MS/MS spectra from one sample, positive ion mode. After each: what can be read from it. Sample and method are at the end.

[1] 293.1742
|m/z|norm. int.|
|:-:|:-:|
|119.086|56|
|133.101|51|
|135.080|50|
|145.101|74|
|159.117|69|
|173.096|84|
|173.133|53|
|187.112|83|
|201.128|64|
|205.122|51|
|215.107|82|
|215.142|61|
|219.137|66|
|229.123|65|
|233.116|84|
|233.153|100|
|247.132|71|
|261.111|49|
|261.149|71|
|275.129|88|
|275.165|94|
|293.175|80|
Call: Ion formula C17H25O4+; adduct and structure open. Elutes at 825 s.
Annotated peaks: m/z 293.175 C17H25O4+ precursor | m/z 275.165 C17H23O3+ | m/z 261.149 C16H21O3+ | m/z 247.132 C15H19O3+ | m/z 233.153 C15H21O2+ | m/z 229.123 C15H17O2+ | m/z 219.137 C14H19O2+ | m/z 215.142 C15H19O+ | m/z 215.107 C14H15O2+ | m/z 205.122 C13H17O2+ | m/z 201.128 C14H17O+ | m/z 187.112 C13H15O+ | m/z 173.133 C13H17+ | m/z 173.096 C12H13O+ | m/z 159.117 C12H15+ | m/z 145.101 C11H13+ | m/z 135.080 C9H11O+ | m/z 133.101 C10H13+ | m/z 119.086 C9H11+

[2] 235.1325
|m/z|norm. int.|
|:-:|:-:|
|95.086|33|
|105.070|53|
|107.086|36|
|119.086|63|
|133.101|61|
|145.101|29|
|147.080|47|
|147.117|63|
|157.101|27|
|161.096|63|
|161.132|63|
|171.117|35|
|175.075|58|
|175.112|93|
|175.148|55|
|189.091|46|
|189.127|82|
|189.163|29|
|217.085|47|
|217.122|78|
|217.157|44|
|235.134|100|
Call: Ion formula C14H19O3+; adduct and structure open. Elutes at 824 s.
Annotated peaks: m/z 235.134 C14H19O3+ precursor | m/z 217.122 C14H17O2+ | m/z 189.127 C13H17O+ | m/z 189.091 C12H13O2+ | m/z 175.112 C12H15O+ | m/z 175.075 C11H11O2+ | m/z 171.117 C13H15+ | m/z 161.132 C12H17+ | m/z 161.096 C11H13O+ | m/z 157.101 C12H13+ | m/z 147.117 C11H15+ | m/z 147.080 C10H11O+ | m/z 145.101 C11H13+ | m/z 133.101 C10H13+ | m/z 119.086 C9H11+ | m/z 107.086 C8H11+ | m/z 105.070 C8H9+ | m/z 95.086 C7H11+

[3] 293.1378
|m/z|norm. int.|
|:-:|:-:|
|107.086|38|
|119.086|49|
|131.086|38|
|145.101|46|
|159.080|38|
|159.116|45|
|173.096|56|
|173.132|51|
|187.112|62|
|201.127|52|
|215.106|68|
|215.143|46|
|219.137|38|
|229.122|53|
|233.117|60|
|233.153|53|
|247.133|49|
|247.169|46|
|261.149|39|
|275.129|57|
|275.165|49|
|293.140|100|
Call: Ion formula C16H21O5+; adduct and structure open. Elutes at 825 s.
Annotated peaks: m/z 293.140 C16H21O5+ precursor | m/z 247.133 C15H19O3+ | m/z 233.117 C14H17O3+ | m/z 229.122 C15H17O2+ | m/z 215.143 C15H19O+ | m/z 215.106 C14H15O2+ | m/z 201.127 C14H17O+ | m/z 187.112 C13H15O+ | m/z 173.132 C13H17+ | m/z 173.096 C12H13O+ | m/z 159.116 C12H15+ | m/z 159.080 C11H11O+ | m/z 145.101 C11H13+ | m/z 131.086 C10H11+ | m/z 119.086 C9H11+ | m/z 107.086 C8H11+

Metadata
Source given for the study: environmental samples
Mass spectrometer: Q Exactive
Preparation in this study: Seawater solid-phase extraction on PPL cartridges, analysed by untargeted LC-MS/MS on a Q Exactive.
Sample: material: coastal sea water DOM; extract: PPL solid-phase extraction
Dataset: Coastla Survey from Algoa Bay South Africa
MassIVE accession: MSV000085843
